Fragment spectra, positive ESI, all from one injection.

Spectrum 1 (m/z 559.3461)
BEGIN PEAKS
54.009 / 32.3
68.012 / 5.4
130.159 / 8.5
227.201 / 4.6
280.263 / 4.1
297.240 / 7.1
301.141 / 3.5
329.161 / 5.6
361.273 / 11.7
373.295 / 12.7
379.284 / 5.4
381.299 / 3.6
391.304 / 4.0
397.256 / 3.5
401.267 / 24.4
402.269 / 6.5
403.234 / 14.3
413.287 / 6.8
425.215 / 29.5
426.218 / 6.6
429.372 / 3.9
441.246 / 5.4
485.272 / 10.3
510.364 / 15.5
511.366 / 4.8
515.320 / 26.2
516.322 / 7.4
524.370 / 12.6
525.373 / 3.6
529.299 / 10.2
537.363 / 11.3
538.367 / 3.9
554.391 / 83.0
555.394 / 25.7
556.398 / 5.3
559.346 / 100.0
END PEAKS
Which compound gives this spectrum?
No confident match or formula.

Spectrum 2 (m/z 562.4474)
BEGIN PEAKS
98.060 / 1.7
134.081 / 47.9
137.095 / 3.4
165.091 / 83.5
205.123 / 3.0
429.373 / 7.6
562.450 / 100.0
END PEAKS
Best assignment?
Tentative composition C34H60NO5+. Likely class: Prenol lipids.
Peak assignments: 134.081 C5H12NO3+ | 137.095 C9H13O+ | 165.091 C10H13O2+ | 429.373 C29H49O2+ | 562.450 precursor

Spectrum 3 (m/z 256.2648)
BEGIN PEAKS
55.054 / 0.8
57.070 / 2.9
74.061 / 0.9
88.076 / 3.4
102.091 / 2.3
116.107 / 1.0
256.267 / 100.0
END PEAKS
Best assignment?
Level 2: Palmitamide | C16H33NO | [M+H]+ | CCCCCCCCCCCCCCCC(N)=O Shorthand FA 16:0 amide. Chain isomers are possible.
Peak assignments: 55.054 C4H7+ | 57.070 C4H9+ | 74.061 C3H8NO+ | 88.076 C4H10NO+ | 102.091 C5H12NO+ | 116.107 C6H14NO+ | 256.267 precursor

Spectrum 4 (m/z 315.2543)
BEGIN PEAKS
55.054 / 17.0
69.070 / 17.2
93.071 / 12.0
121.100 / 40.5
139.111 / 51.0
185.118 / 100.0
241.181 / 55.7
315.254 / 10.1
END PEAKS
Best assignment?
[M+H]+, C18H34O4, CCCCOC(=O)CCCCCCCCC(=O)OCCCC, Dibutyl sebacate [level 2].
Peak assignments: 69.070 C5H9+ | 93.071 C7H9+ | 121.100 C9H13+ | 139.111 C9H15O+ | 185.118 C10H17O3+ | 241.181 C14H25O3+ (*C(=O)CCCCCCCCC(=O)OCCCC) | 315.254 precursor

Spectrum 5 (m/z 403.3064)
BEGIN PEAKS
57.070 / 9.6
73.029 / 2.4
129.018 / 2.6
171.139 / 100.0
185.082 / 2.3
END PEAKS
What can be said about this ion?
Ion formula C22H43O6+; adduct and structure open.
Possible structures for C22H42O6 [M+H]+ (probability): Triethylene glycol bis(2-ethylhexanoate), CCCCC(CC)C(=O)OCCOCCOCCOC(=O)C(CC)CCCC (46%) | CCCCC(CC)C(=O)OC(C)OCCOC(C)OC(=O)C(CC)CCCC (3%) | Span 40, CCCCCCCCCCCCCCCC(=O)OCC(O)C1OCC(O)C1O (3%) | CCCC(CCC)C(=O)OCCOCCOCCOC(=O)C(CCC)CCC (in silico) (3%) | something else (45%)
Peak assignments: 57.070 C4H9+ | 171.139 C10H19O2+

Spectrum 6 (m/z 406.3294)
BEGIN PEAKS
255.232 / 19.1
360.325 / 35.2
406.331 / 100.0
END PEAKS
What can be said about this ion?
Ion formula C23H45NNaO3+; adduct and structure open. This ion alone may not settle the call.
Peak assignments: 255.232 C16H31O2+ | 360.325 C22H43NNaO+ (loss of CH2O2) | 406.331 precursor

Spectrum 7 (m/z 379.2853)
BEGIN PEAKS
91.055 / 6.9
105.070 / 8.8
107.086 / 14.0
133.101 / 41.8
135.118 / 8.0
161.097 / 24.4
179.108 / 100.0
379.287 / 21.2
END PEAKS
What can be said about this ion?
Tentative composition C23H39O4+.
Peak assignments: 91.055 C7H7+ | 105.070 C8H9+ | 107.086 C8H11+ | 133.101 C10H13+ | 161.097 C11H13O+ | 179.108 C11H15O2+ | 379.287 precursor
